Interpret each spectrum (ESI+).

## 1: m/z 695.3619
222.1108 999 C12H16NO3+
223.1137 177
293.1837 432 C16H25N2O3+
294.1890 100
386.1253 48
455.2163 96
457.2298 70
472.2445 41 C30H34NO4+
474.2568 44
513.3038 41
676.3292 45
693.3468 829
695.3627 852 C37H51N4O9+ (precursor)
Interpretation: Likely formula C37H50N4O9 ([M+H]+, ion C37H51N4O9+). Retention 158 s.
Chance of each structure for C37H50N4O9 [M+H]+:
- O=C(CCc1ccc(O)c(O)c1)NCCCNCCCCN(CCCNC(=O)CCc1ccc(O)c(O)c1)C(=O)CCc1ccc(O)c(O)c1 (in silico), p=0.18
- NCCCN(CCCCN(CCCNC(=O)CCc1ccc(O)c(O)c1)C(=O)CCc1ccc(O)c(O)c1)C(=O)CCc1ccc(O)c(O)c1, p=0.17
- NCCCNCCCCNCCC(C(=O)CCc1ccc(O)c(O)c1)N(C(=O)CCc1ccc(O)c(O)c1)C(=O)CCc1ccc(O)c(O)c1, p=0.05
- something else, p=0.60

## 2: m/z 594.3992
112.0740 56 C6H10NO+
255.2092 125 C19H27+
287.0526 201 C15H11O6+
435.2706 69 C25H39O6+
574.3719 112
575.3741 54
576.3883 999 C33H54NO7+ loss of H2O
577.3904 358
578.3922 65
592.3812 58
594.3957 65 C33H56NO8+ (precursor)
Interpretation: Likely formula C33H55NO8 ([M+H]+, ion C33H56NO8+). Class: Steroids and steroid derivatives. Retention 178 s.
Chance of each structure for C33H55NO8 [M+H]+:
- CC1CNC2(OC3CC4C5CCC6CC(OC7OC(CO)C(O)C(O)C7O)CCC6(C)C5CCC4(C)C3C2C)C(O)C1 (in silico), p=0.18
- something else, p=0.82

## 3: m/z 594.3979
161.1308 132 C12H17+
251.1770 75 C19H23+
253.1916 81 C19H25+
255.2081 494 C19H27+
256.2125 89
271.2051 77 C19H27O+
435.2704 270 C25H39O6+
574.3714 182
575.3718 96
576.3876 999 C33H54NO7+ loss of H2O
577.3848 401
578.3918 86
592.3812 89
594.3967 301 C33H56NO8+ (precursor)
Interpretation: Likely formula C33H55NO8 ([M+H]+, ion C33H56NO8+). Class: Steroids and steroid derivatives. Retention 168 s.
Chance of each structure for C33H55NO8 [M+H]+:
- CC1CNC2(OC3CC4C5CCC6CC(OC7OC(CO)C(O)C(O)C7O)CCC6(C)C5CCC4(C)C3C2C)C(O)C1 (in silico), p=0.18
- something else, p=0.82

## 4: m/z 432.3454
112.0745 58 C6H10NO+
161.1306 62 C12H17+
255.2094 73 C19H27+
273.2186 286 C19H29O+
274.2233 77
412.3189 194
413.3238 79
414.3352 999 C27H44NO2+ loss of H2O
415.3364 280
416.3409 63
430.3303 49
432.3441 104 C27H46NO3+ (precursor)
Interpretation: The ion is C27H46NO3+. Class: Steroids and steroid derivatives. Retention 176 s.

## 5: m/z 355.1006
135.0426 97 C8H7O2+
145.0266 102 C9H5O2+
163.0376 999 C9H7O3+
164.0406 110
Interpretation: [M+H]+ of Chlorogenic Acid (C16H18O9); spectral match. O=C(C=Cc1ccc(O)c(O)c1)OC1CC(O)(C(=O)O)CC(O)C1O The spectrum does not separate it from Cryptochlorogenic acid (O=C(C=Cc1ccc(O)c(O)c1)OC1C(O)CC(O)(C(=O)O)CC1O). Compound class: Organooxygen compounds. Retention 124 s.

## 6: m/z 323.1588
117.0320 52 C8H5O+
145.0268 444 C9H5O2+
146.0292 65
147.1098 57
149.0587 43 C9H9O2+
177.0526 999 C10H9O3+
178.0560 200
Interpretation: Likely formula C16H22N2O5 ([M+H]+, ion C16H23N2O5+). Class: Cinnamic acids and derivatives. Retention 101 s.
Chance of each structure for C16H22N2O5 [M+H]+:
- Feruloyl lysine, COc1cc(C=CC(=O)NCCCCC(N)C(=O)O)ccc1O (in silico), p=0.12
- COc1cc(C=CC(=O)NC(CCCCN)C(=O)O)ccc1O (in silico), p=0.03
- something else, p=0.85

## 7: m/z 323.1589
117.0306 49
145.0263 313 C9H5O2+
177.0524 999 C10H9O3+
178.0553 142
193.0464 111 C10H9O4+
321.1897 63
Interpretation: Likely formula C16H22N2O5 ([M+H]+, ion C16H23N2O5+). Class: Cinnamic acids and derivatives. Retention 126 s.
Chance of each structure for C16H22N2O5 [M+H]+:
- Feruloyl lysine, COc1cc(C=CC(=O)NCCCCC(N)C(=O)O)ccc1O (in silico), p=0.12
- COc1cc(C=CC(=O)NC(CCCCN)C(=O)O)ccc1O (in silico), p=0.03
- something else, p=0.85

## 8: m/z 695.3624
112.1104 67 C7H14N+
177.0540 62 C10H9O3+
222.1098 999 C12H16NO3+
223.1146 105
293.1829 452 C16H25N2O3+
294.1868 138
386.1256 59
455.2169 58 C30H31O4+
457.2305 76
473.2496 60
474.2495 63
531.3247 72
693.3479 702
695.3627 759 C37H51N4O9+ (precursor)
Interpretation: Likely formula C37H50N4O9 ([M+H]+, ion C37H51N4O9+). Retention 155 s.
Chance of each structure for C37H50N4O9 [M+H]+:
- O=C(CCc1ccc(O)c(O)c1)NCCCNCCCCN(CCCNC(=O)CCc1ccc(O)c(O)c1)C(=O)CCc1ccc(O)c(O)c1 (in silico), p=0.18
- NCCCN(CCCCN(CCCNC(=O)CCc1ccc(O)c(O)c1)C(=O)CCc1ccc(O)c(O)c1)C(=O)CCc1ccc(O)c(O)c1, p=0.17
- NCCCNCCCCNCCC(C(=O)CCc1ccc(O)c(O)c1)N(C(=O)CCc1ccc(O)c(O)c1)C(=O)CCc1ccc(O)c(O)c1, p=0.05
- something else, p=0.60

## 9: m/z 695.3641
123.0419 46 C7H7O2+
165.0525 50 C9H9O3+
220.0934 38
221.1257 57 C12H17N2O2+
222.1106 947 C12H16NO3+
223.1137 144
293.1838 449 C16H25N2O3+
294.1866 77
457.2328 61 C30H33O4+
513.3045 41
531.3150 62
693.3505 175
695.3638 999 C37H51N4O9+ (precursor)
Interpretation: Likely formula C37H50N4O9 ([M+H]+, ion C37H51N4O9+). Class: Phenols. Retention 166 s.
Chance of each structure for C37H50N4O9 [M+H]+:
- NCCCN(CCCCN(CCCNC(=O)CCc1ccc(O)c(O)c1)C(=O)CCc1ccc(O)c(O)c1)C(=O)CCc1ccc(O)c(O)c1, p=0.19
- O=C(CCc1ccc(O)c(O)c1)NCCCNCCCCN(CCCNC(=O)CCc1ccc(O)c(O)c1)C(=O)CCc1ccc(O)c(O)c1 (in silico), p=0.19
- something else, p=0.62

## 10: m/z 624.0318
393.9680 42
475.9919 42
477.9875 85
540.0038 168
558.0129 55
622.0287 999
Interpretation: No annotation. Retention 147 s.

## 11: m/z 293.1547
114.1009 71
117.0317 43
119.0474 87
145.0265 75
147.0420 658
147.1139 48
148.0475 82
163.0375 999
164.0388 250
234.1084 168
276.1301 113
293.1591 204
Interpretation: Unknown. Retention 114 s.

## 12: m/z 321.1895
128.1172 108 C6H14N3+
145.0255 187
177.0522 999 C10H9O3+
178.0547 132
222.1063 40
247.1392 41
248.1250 105 C14H18NO3+ loss of C2H7N3
265.1544 43
321.1914 111 C16H25N4O3+ (precursor)
Interpretation: Likely formula C16H24N4O3 ([M+H]+, ion C16H25N4O3+). Class: Cinnamic acids and derivatives. Retention 147 s.
Chance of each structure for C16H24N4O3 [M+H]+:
- CN=C(N)NCCCCNC(=O)C=Cc1ccc(O)c(OC)c1 (in silico), p=0.20
- something else, p=0.80

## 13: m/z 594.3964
161.1298 95 C12H17+
253.1929 77 C19H25+
255.2085 385 C19H27+
256.2131 61
435.2704 347 C25H39O6+
436.2783 135 C25H40O6+•
574.3707 174
575.3734 95
576.3857 999 C33H54NO7+ loss of H2O
577.3911 385
577.5015 49
578.3954 173
592.3777 60
594.3970 195 C33H56NO8+ (precursor)
Interpretation: Likely formula C33H55NO8 ([M+H]+, ion C33H56NO8+). Class: Steroids and steroid derivatives. Retention 165 s.
Chance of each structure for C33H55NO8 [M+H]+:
- CC1CNC2(OC3CC4C5CCC6CC(OC7OC(CO)C(O)C(O)C7O)CCC6(C)C5CCC4(C)C3C2C)C(O)C1 (in silico), p=0.18
- something else, p=0.82

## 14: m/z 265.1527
117.0331 91 C8H5O+
145.0262 521 C9H5O2+
177.0524 999 C10H9O3+ feruloyl acylium
178.0549 104
179.0564 41
Interpretation: Level 2: Feruloylputrescine | C14H20N2O3 | [M+H]+ | COc1cc(C=CC(=O)NCCCCN)ccc1O Isomers are not excluded. Belongs to Phenylpropanoids and polyketides > Cinnamic acids and derivatives. Retention 81 s.

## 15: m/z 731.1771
163.0386 158 C9H7O3+
185.0232 72
197.0374 93
215.0503 116 C7H12NaO6+
359.0732 48 C18H15O8+
377.0818 999
378.0850 288
379.0961 84
381.1110 45
Interpretation: The ion is C32H36NaO18+. Class: Organooxygen compounds. Retention 123 s.

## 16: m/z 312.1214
117.0316 122 C8H5O+
145.0271 802 C9H5O2+
146.0299 46
149.0564 74
177.0526 999 C10H9O3+
178.0555 203
Interpretation: The ion is C18H18NO4+. Retention 175 s.

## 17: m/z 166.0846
103.0534 283 C8H7+ loss of CH5NO2
120.0797 999 C8H10N+ loss of CH2O2
121.0826 117
Interpretation: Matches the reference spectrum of Phenylalanine. Formula C9H11NO2, ion [M+H]+, structure NC(Cc1ccccc1)C(=O)O. Compound class: Carboxylic acids and derivatives. Retention 33 s.

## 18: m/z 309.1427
117.0328 58 C8H5O+
130.0839 111 C6H12NO2+
135.0414 90
145.0283 241
147.1097 220
163.0367 999 C9H7O3+
164.0411 110
177.0526 184
178.0539 45
307.1739 63
Interpretation: [M+H]+ of C15H20N2O5. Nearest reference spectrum Caffeoyl lysine, NC(CCCCNC(=O)C=Cc1ccc(O)c(O)c1)C(=O)O; the fit is partial, so an isomer is as likely. Retention 43 s.

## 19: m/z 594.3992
147.1142 46 C11H15+
161.1301 83 C12H17+
255.2089 376 C19H27+
256.2119 95
273.2188 69 C19H29O+
287.0527 97 C15H11O6+
435.2717 220 C25H39O6+
436.2746 56
574.3702 174
575.3748 93
576.3877 999 C33H54NO7+ loss of H2O
577.3899 362
578.3907 96
594.3979 172 C33H56NO8+ (precursor)
Interpretation: The ion is C33H56NO8+. Class: Steroids and steroid derivatives. Retention 175 s.

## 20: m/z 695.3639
220.0948 229 C12H14NO3+
221.1006 50
221.1283 64
222.1104 988 C12H16NO3+
223.1132 148
291.1674 86 C16H23N2O3+
293.1841 537 C16H25N2O3+
294.1874 86
457.2262 95
513.3055 53
531.3167 164
532.3181 49
693.3473 497
695.3635 999 C37H51N4O9+ (precursor)
Interpretation: Likely formula C37H50N4O9 ([M+H]+, ion C37H51N4O9+). Class: Phenols. Retention 167 s.
Chance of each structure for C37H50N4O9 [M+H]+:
- NCCCN(CCCCN(CCCNC(=O)CCc1ccc(O)c(O)c1)C(=O)CCc1ccc(O)c(O)c1)C(=O)CCc1ccc(O)c(O)c1, p=0.19
- O=C(CCc1ccc(O)c(O)c1)NCCCNCCCCN(CCCNC(=O)CCc1ccc(O)c(O)c1)C(=O)CCc1ccc(O)c(O)c1 (in silico), p=0.19
- something else, p=0.62

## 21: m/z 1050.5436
145.0481 245 C6H9O4+
161.1317 119 C12H17+
163.0580 139 C6H11O5+
251.1778 163 C19H23+
255.2081 313 C19H27+
273.2199 241 C19H29O+
394.3052 253 C27H40NO+
432.3431 120 C27H46NO3+
576.3882 126
1030.5242 167
1032.5323 999 C50H82NO21+ loss of H2O
1033.5378 357
1034.5370 141
1048.5233 126
Interpretation: Likely formula C50H83NO22 ([M+H]+, ion C50H84NO22+). Class: Steroids and steroid derivatives. Retention 176 s.
Chance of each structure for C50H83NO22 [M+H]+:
- Lycoperoside H, CC1CNC2C(C)C3C(CC4C5CCC6CC(OC7OC(CO)C(OC8OC(CO)C(O)C(OC9OCC(O)C(O)C9O)C8OC8OC(CO)C(O)C(O)C8O)C(O)C7O)CCC6(C)C5CCC43C)OC2(O)C1, p=0.18
- CC1CNC2(OC3CC4C5CCC6CC(OC7OC(CO)C(OC8OC(CO)C(O)C(OC9OCC(O)C(O)C9O)C8OC8OC(CO)C(O)C(O)C8O)C(O)C7O)CCC6(C)C5CCC4(C)C3C2C)C(O)C1 (in silico), p=0.15
- something else, p=0.67

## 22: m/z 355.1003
117.0329 42 C8H5O+
135.0437 138 C8H7O2+
145.0253 125
146.0288 48
163.0372 999 C9H7O3+
164.0399 107
Interpretation: [M+H]+, C16H18O9, c1(O)cc(C=CC(=O)OC2CC(O)(C(=O)O)CC(O)C2O)ccc1O, Chlorogenic Acid [level 2] Alternative with the same formula: Cryptochlorogenic acid (O=C(C=Cc1ccc(O)c(O)c1)OC1C(O)CC(O)(C(=O)O)CC1O). Compound class: Organooxygen compounds. Retention 118 s.

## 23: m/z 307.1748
114.1018 46 C5H12N3+
117.0318 40 C8H5O+
131.1273 47 C5H15N4+
145.0269 311 C9H5O2+
177.0528 999 C10H9O3+
178.0562 124
248.1252 56 C14H18NO3+ loss of CH5N3
290.1477 56 C15H20N3O3+ loss of NH3
307.1750 279 C15H23N4O3+ (precursor)
Interpretation: C15H22N4O3, [M+H]+: Feruloyl agmatine or an isomer (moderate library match). COc1cc(C=CC(=O)NCCCCN=C(N)N)ccc1O. Class: Phenylpropanoids and polyketides / Cinnamic acids and derivatives. Retention 114 s.

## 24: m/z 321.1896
114.1012 44 C5H12N3+
117.0323 60 C8H5O+
128.1149 88
129.1034 45
145.0265 302 C9H5O2+
177.0524 999 C10H9O3+
178.0558 210
179.0558 44
193.0467 65
247.1408 76 C14H19N2O2+ loss of C2H6N2O
248.1277 96
249.1334 41
321.1895 177 C16H25N4O3+ (precursor)
Interpretation: Level 3: related to the [M+H]+ ion of Feruloyl agmatine, COc1cc(C=CC(=O)NCCCCN=C(N)N)ccc1O, with +CH2 (+14.0157 Da). That gives C16H24N4O3 ([M+H]+). The scaffold is a hypothesis. Retention 130 s.

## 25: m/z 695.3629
165.0519 138
220.0953 180 C12H14NO3+
221.1282 126
222.1093 999 C12H16NO3+
223.1144 145
291.1700 91
293.1837 480 C16H25N2O3+
294.1901 155 C13H28NO6+
529.2971 89
531.3165 143
532.3128 103 C32H42N3O4+
692.3303 86
693.3452 789
695.3610 823 C37H51N4O9+ (precursor)
Interpretation: Likely formula C37H50N4O9 ([M+H]+, ion C37H51N4O9+). Retention 169 s.
Chance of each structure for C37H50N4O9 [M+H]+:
- O=C(CCc1ccc(O)c(O)c1)NCCCNCCCCN(CCCNC(=O)CCc1ccc(O)c(O)c1)C(=O)CCc1ccc(O)c(O)c1 (in silico), p=0.18
- NCCCN(CCCCN(CCCNC(=O)CCc1ccc(O)c(O)c1)C(=O)CCc1ccc(O)c(O)c1)C(=O)CCc1ccc(O)c(O)c1, p=0.17
- NCCCNCCCCNCCC(C(=O)CCc1ccc(O)c(O)c1)N(C(=O)CCc1ccc(O)c(O)c1)C(=O)CCc1ccc(O)c(O)c1, p=0.05
- something else, p=0.60

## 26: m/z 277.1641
114.1012 90 C5H12N3+
119.0472 82 C8H7O+
147.0425 999 C9H7O2+ coumaroyl acylium
148.0465 102
217.1320 49 C13H17N2O+ loss of CH4N2O
218.1142 111
260.1370 80 C14H18N3O2+ loss of NH3
277.1643 193 C14H21N4O2+ (precursor)
Interpretation: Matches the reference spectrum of Coumaroyl agmatine. Formula C14H20N4O2, ion [M+H]+, structure NC(N)=NCCCCNC(=O)C=Cc1ccc(O)cc1. Compound class: Cinnamic acids and derivatives. Retention 103 s.

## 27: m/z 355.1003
135.0419 181 C8H7O2+
145.0256 105
163.0368 999 C9H7O3+
164.0388 160
177.0511 87
Interpretation: C16H18O9, seen as [M+H]+. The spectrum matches Chlorogenic Acid, O=C(C=Cc1ccc(O)c(O)c1)OC1CC(O)(C(=O)O)CC(O)C1O (MSI level 2). Alternative with the same formula: Cryptochlorogenic acid (O=C(C=Cc1ccc(O)c(O)c1)OC1C(O)CC(O)(C(=O)O)CC1O). Class: Organic oxygen compounds / Organooxygen compounds. Retention 117 s.

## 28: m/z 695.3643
221.1254 38 C12H17N2O2+
222.1107 706 C12H16NO3+
223.1134 97
293.1836 278 C16H25N2O3+
294.1872 56
457.2318 39
513.3025 32
531.3161 52
693.3468 85
695.3643 999 C37H51N4O9+ (precursor)
Interpretation: Likely formula C37H50N4O9 ([M+H]+, ion C37H51N4O9+). Class: Phenols. Retention 163 s.
Chance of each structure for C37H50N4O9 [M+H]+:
- NCCCN(CCCCN(CCCNC(=O)CCc1ccc(O)c(O)c1)C(=O)CCc1ccc(O)c(O)c1)C(=O)CCc1ccc(O)c(O)c1, p=0.19
- O=C(CCc1ccc(O)c(O)c1)NCCCNCCCCN(CCCNC(=O)CCc1ccc(O)c(O)c1)C(=O)CCc1ccc(O)c(O)c1 (in silico), p=0.19
- something else, p=0.62

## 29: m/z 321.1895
128.1163 94 C6H14N3+
145.0273 178 C9H5O2+
177.0527 999 C10H9O3+
178.0566 191
179.0640 46
222.1093 62 C12H16NO3+ loss of C4H9N3
248.1274 104 C14H18NO3+ loss of C2H7N3
249.1264 42
265.1508 60 C14H21N2O3+ loss of C2H4N2
304.1607 55 C16H22N3O3+ loss of NH3
321.1895 172 C16H25N4O3+ (precursor)
Interpretation: Likely formula C16H24N4O3 ([M+H]+, ion C16H25N4O3+). Class: Cinnamic acids and derivatives. Retention 145 s.
Chance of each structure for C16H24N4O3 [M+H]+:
- CN=C(N)NCCCCNC(=O)C=Cc1ccc(O)c(OC)c1 (in silico), p=0.20
- something else, p=0.80

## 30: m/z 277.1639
114.1004 79 C5H12N3+
115.1045 46
119.0473 131 C8H7O+
131.1277 41 C5H15N4+
147.0421 999 C9H7O2+ coumaroyl acylium
148.0458 135
218.1155 72 C13H16NO2+ loss of CH5N3
260.1387 75 C14H18N3O2+ loss of NH3
277.1645 198 C14H21N4O2+ (precursor)
Interpretation: Level 2: Coumaroyl agmatine | C14H20N4O2 | [M+H]+ | NC(N)=NCCCCNC(=O)C=Cc1ccc(O)cc1. (Phenylpropanoids and polyketides / Cinnamic acids and derivatives). Retention 101 s.

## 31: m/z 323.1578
114.0974 44
145.0263 338 C9H5O2+
146.0278 42
149.0565 53
177.0525 999 C10H9O3+
178.0552 82
193.0460 55
248.1273 72 C14H18NO3+ loss of C2H5NO2
321.1889 136
Interpretation: Likely formula C16H22N2O5 ([M+H]+, ion C16H23N2O5+). Class: Cinnamic acids and derivatives. Retention 125 s.
Chance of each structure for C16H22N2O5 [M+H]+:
- Feruloyl lysine, COc1cc(C=CC(=O)NCCCCC(N)C(=O)O)ccc1O (in silico), p=0.12
- COc1cc(C=CC(=O)NC(CCCCN)C(=O)O)ccc1O (in silico), p=0.03
- something else, p=0.85

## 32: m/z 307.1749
114.1013 64 C5H12N3+
131.1272 41 C5H15N4+
145.0264 272 C9H5O2+
177.0529 999 C10H9O3+ feruloyl acylium
178.0556 129
248.1262 54 C14H18NO3+ loss of CH5N3
290.1466 44 C15H20N3O3+ loss of NH3
307.1749 208 C15H23N4O3+ (precursor)
Interpretation: [M+H]+, C15H22N4O3, COc1cc(C=CC(=O)NCCCCN=C(N)N)ccc1O, Feruloyl agmatine [level 2] Stereochemistry is not determined. (Cinnamic acids and derivatives). Retention 115 s.

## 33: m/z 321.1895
114.0996 57
128.1160 97 C6H14N3+
145.0258 192
177.0523 999 C10H9O3+
178.0562 153
247.1440 60
248.1250 101
249.1321 44
265.1507 58
321.1898 183 C16H25N4O3+ (precursor)
Interpretation: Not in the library, but it fragments like Feruloyl agmatine (COc1cc(C=CC(=O)NCCCCN=C(N)N)ccc1O) offset by +14.0157 = +CH2. That gives C16H24N4O3 ([M+H]+). The formula is firmer than the structure. Retention 146 s.

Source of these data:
Organism or sample type: Solanum lycopersicum
Instrument: maXis
Run details: material: stem; method: maXis QTOF, C18, positive mode
Title: 3D Nightshade MaXis
MassIVE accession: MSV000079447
